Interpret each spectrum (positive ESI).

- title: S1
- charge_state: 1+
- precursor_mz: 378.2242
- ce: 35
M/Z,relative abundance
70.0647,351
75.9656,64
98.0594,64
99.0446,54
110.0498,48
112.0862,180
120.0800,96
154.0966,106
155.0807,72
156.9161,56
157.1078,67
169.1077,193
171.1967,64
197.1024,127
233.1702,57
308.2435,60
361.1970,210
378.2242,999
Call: Ion C17H28N7O3+, likely [M+H]+ of C17H27N7O3; structure open. Estimated probability 0.92. Elutes at 10.7 min.
Candidates for C17H27N7O3 [M+H]+, with the chance of each: N=C(N)NCCCC(N)C(=O)NCC(=O)NC(Cc1ccccc1)C(N)=O (in silico), p=14%; other, p=86%
Peaks: 70.0647: C4H8N+; 98.0594: C5H8NO+; 112.0862: C5H10N3+; 120.0800: C8H10N+; 154.0966: C7H12N3O+; 155.0807: C7H11N2O2+; 157.1078: C6H13N4O+; 169.1077: C7H13N4O+; 197.1024: C8H13N4O2+ (C9H15N3O lost); 233.1702: C8H21N6O2+ (C9H7NO lost); 361.1970: C17H25N6O3+ (NH3 lost); 378.2242: C17H28N7O3+ precursor

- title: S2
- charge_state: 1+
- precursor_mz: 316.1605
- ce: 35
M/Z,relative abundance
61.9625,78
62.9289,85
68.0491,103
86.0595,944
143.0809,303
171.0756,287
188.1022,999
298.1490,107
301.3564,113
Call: Best ion formula, uncertain: C12H22N5O5+. Estimated probability 0.56. Elutes at 11.0 min.
Peaks: 68.0491: C4H6N+; 86.0595: C4H8NO+; 143.0809: C6H11N2O2+ (C6H11N3O3 lost); 171.0756: C7H11N2O3+ (C5H11N3O2 lost); 188.1022: C7H14N3O3+ (C5H8N2O2 lost); 298.1490: C12H20N5O4+ (H2O lost)

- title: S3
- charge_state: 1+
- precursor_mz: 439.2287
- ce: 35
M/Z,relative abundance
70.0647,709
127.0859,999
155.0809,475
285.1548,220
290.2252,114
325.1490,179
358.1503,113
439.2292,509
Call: Ion formula C19H31N6O6+; adduct and structure open. Another ion of the same compound would help confirm this. Estimated probability 0.94. Elutes at 10.7 min.
Peaks: 70.0647: C4H8N+; 127.0859: C6H11N2O+; 155.0809: C7H11N2O2+; 285.1548: C12H21N4O4+ (C7H10N2O2 lost); 325.1490: C14H21N4O5+ (C5H10N2O lost); 439.2292: C19H31N6O6+ precursor

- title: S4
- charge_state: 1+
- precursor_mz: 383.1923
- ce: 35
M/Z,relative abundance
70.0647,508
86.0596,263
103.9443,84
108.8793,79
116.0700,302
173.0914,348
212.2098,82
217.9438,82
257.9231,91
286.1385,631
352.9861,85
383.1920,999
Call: Ion C17H27N4O6+, likely [M+H]+ of C17H26N4O6; structure open. Estimated probability 0.93. Elutes at 10.3 min.
Candidates for C17H26N4O6 [M+H]+, with the chance of each: O=C(O)C1CCCN1C(=O)CNC(=O)C1CC(O)CN1C(=O)C1CCCN1 (in silico), p=20%; other, p=80%
Peaks: 70.0647: C4H8N+; 86.0596: C4H8NO+; 116.0700: C5H10NO2+; 173.0914: C7H13N2O3+; 286.1385: C12H20N3O5+ (C5H7NO lost); 383.1920: C17H27N4O6+ precursor

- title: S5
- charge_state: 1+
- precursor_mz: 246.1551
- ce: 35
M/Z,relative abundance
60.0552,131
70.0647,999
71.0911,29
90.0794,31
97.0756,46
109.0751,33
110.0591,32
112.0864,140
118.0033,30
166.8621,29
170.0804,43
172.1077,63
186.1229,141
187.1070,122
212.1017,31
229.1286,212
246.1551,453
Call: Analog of Arginine (N=C(N)NCCCC(N)C(=O)O); mass difference +71.0371, +C3H5NO. Likely C9H19N5O3, observed as [M+H]+. The scaffold is a hypothesis. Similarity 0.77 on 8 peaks. Elutes at 10.5 min.
Peaks: 70.0647: C4H8N+ (C5H12N4O3 lost); 97.0756: C5H9N2+ (C4H11N3O3 lost); 112.0864: C5H10N3+ (C4H10N2O3 lost); 186.1229: C8H16N3O2+ (CH4N2O lost); 187.1070: C8H15N2O3+ (CH5N3 lost); 229.1286: C9H17N4O3+ (NH3 lost); 246.1551: C9H20N5O3+ precursor

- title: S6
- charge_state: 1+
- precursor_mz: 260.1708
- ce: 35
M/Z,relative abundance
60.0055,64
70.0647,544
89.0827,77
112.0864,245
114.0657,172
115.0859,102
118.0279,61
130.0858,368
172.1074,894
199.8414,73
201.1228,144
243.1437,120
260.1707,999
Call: Ion C10H22N5O3+, likely [M+H]+ of C10H21N5O3; structure open. Estimated probability 0.91. Elutes at 10.1 min.
Peaks: 70.0647: C4H8N+ (C6H14N4O3 lost); 112.0864: C5H10N3+ (C5H12N2O3 lost); 114.0657: C4H8N3O+ (C6H14N2O2 lost); 115.0859: C5H11N2O+ (C5H11N3O2 lost); 118.0279: C7H4NO+ (C3H18N4O2 lost); 130.0858: C6H12NO2+ (C4H10N4O lost); 172.1074: C7H14N3O2+ (C3H8N2O lost); 201.1228: C9H17N2O3+ (CH5N3 lost); 243.1437: C10H19N4O3+ (NH3 lost); 260.1707: C10H22N5O3+ precursor

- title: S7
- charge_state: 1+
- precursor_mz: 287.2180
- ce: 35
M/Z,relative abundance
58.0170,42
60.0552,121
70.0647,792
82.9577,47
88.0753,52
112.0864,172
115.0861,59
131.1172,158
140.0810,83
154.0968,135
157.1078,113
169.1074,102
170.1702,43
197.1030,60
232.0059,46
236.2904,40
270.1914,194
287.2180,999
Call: Ion C12H27N6O2+, likely [M+H]+ of C12H26N6O2; structure open. Estimated probability 0.97. Elutes at 10.0 min.
Candidates for C12H26N6O2 [M+H]+, with the chance of each: CC(C)CNC(=O)CNC(=O)C(N)CCCN=C(N)N (in silico), p=19%; other, p=81%
Peaks: 70.0647: C4H8N+; 88.0753: C4H10NO+ (C8H17N5O lost); 112.0864: C5H10N3+ (C7H17N3O2 lost); 115.0861: C5H11N2O+ (C7H16N4O lost); 131.1172: C6H15N2O+ (C6H12N4O lost); 140.0810: C6H10N3O+ (C6H17N3O lost); 154.0968: C7H12N3O+ (C5H15N3O lost); 157.1078: C6H13N4O+ (C6H14N2O lost); 169.1074: C7H13N4O+ (C5H14N2O lost); 270.1914: C12H24N5O2+ (NH3 lost); 287.2180: C12H27N6O2+ precursor

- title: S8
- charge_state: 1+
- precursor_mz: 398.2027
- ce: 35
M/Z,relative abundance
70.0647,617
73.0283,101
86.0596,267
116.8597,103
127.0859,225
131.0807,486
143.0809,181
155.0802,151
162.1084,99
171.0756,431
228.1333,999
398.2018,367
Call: Ion C17H28N5O6+, likely [M+H]+ of C17H27N5O6; structure open. Likely class: Carboxylic acids and derivatives. Estimated probability 0.97. Elutes at 10.7 min.
Peaks: 70.0647: C4H8N+; 73.0283: C3H5O2+; 86.0596: C4H8NO+; 127.0859: C6H11N2O+; 131.0807: C5H11N2O2+; 143.0809: C6H11N2O2+; 155.0802: C7H11N2O2+; 171.0756: C7H11N2O3+; 228.1333: C10H18N3O3+ (C7H10N2O3 lost); 398.2018: C17H28N5O6+ precursor

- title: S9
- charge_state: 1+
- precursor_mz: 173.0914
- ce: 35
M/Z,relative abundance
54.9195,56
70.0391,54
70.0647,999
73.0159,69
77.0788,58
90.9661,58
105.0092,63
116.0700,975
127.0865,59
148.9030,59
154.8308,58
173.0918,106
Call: [M+H]+ of C7H12N2O3: Glycyl-L-proline, NCC(=O)N1CCCC1C(=O)O, or an isomer much like it. Likely class: Carboxylic acids and derivatives. Estimated probability 0.93. Elutes at 10.2 min.
Candidates for C7H12N2O3 [M+H]+, with the chance of each: Glycyl-L-proline, NCC(=O)N1CCCC1C(=O)O, p=93%; other, p=7%
Peaks: 70.0647: C4H8N+ (C3H5NO3 lost); 116.0700: C5H10NO2+ (C2H3NO lost); 127.0865: C6H11N2O+ (CH2O2 lost); 173.0918: C7H13N2O3+ precursor

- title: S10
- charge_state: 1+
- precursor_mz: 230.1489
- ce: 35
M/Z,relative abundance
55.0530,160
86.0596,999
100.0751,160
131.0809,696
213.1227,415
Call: Ion C10H20N3O3+, likely [M+H]+ of C10H19N3O3; structure open. Likely class: Carboxylic acids and derivatives. Estimated probability 1.00. Elutes at 9.9 min.
Peaks: 55.0530: C4H7+ (C6H13N3O3 lost); 86.0596: C4H8NO+ (C6H12N2O2 lost); 100.0751: C5H10NO+ (C5H10N2O2 lost); 131.0809: C5H11N2O2+ (C5H9NO lost); 213.1227: C10H17N2O3+ (NH3 lost)

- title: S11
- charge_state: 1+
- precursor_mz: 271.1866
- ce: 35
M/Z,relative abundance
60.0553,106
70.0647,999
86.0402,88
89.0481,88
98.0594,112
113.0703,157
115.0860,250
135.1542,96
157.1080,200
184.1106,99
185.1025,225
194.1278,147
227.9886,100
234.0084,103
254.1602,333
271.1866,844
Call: Ion C11H23N6O2+, likely [M+H]+ of C11H22N6O2; structure open. Likely class: Carboxylic acids and derivatives. Estimated probability 0.94. Elutes at 11.3 min.
Candidates for C11H22N6O2 [M+H]+, with the chance of each: NC(N)=NCCCC(N)C(=O)NC(=O)C1CCCN1 (in silico), p=6%; N=C(N)NCCCC(NC(=O)C1CCCN1)C(N)=O (in silico), p=5%; other, p=89%
Peaks: 70.0647: C4H8N+; 98.0594: C5H8NO+ (C6H15N5O lost); 113.0703: C5H9N2O+ (C6H14N4O lost); 115.0860: C5H11N2O+ (C6H12N4O lost); 157.1080: C6H13N4O+ (C5H10N2O lost); 185.1025: C7H13N4O2+ (C4H10N2 lost); 194.1278: C10H16N3O+ (CH7N3O lost); 254.1602: C11H20N5O2+ (NH3 lost); 271.1866: C11H23N6O2+ precursor

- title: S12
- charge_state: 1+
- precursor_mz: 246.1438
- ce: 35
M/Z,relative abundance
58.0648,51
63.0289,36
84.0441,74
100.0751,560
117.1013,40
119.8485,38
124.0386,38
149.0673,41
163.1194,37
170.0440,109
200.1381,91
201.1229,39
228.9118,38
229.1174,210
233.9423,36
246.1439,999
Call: Ion formula C10H20N3O4+; adduct and structure open. Likely class: Carboxylic acids and derivatives. Estimated probability 0.90. Elutes at 10.1 min.
Peaks: 58.0648: C3H8N+ (C7H12N2O4 lost); 84.0441: C4H6NO+ (C6H14N2O3 lost); 100.0751: C5H10NO+ (C5H10N2O3 lost); 117.1013: C5H13N2O+ (C5H7NO3 lost); 124.0386: C6H6NO2+ (C4H14N2O2 lost); 200.1381: C9H18N3O2+ (CH2O2 lost); 201.1229: C9H17N2O3+ (CH3NO lost); 229.1174: C10H17N2O4+ (NH3 lost); 246.1439: C10H20N3O4+ precursor

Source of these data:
Sample origin: Homo sapiens
Mass spectrometer: Obitrap ID-X Tribrid
Study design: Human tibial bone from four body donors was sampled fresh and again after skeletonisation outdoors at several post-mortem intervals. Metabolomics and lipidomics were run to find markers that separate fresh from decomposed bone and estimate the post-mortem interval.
Method: HILIC, positive ESI, metabolomics
Material: tibial bone
Time: 834 days post-mortem
Decomposition stage: Skeletonised
Clinical group: deceased body donor
Data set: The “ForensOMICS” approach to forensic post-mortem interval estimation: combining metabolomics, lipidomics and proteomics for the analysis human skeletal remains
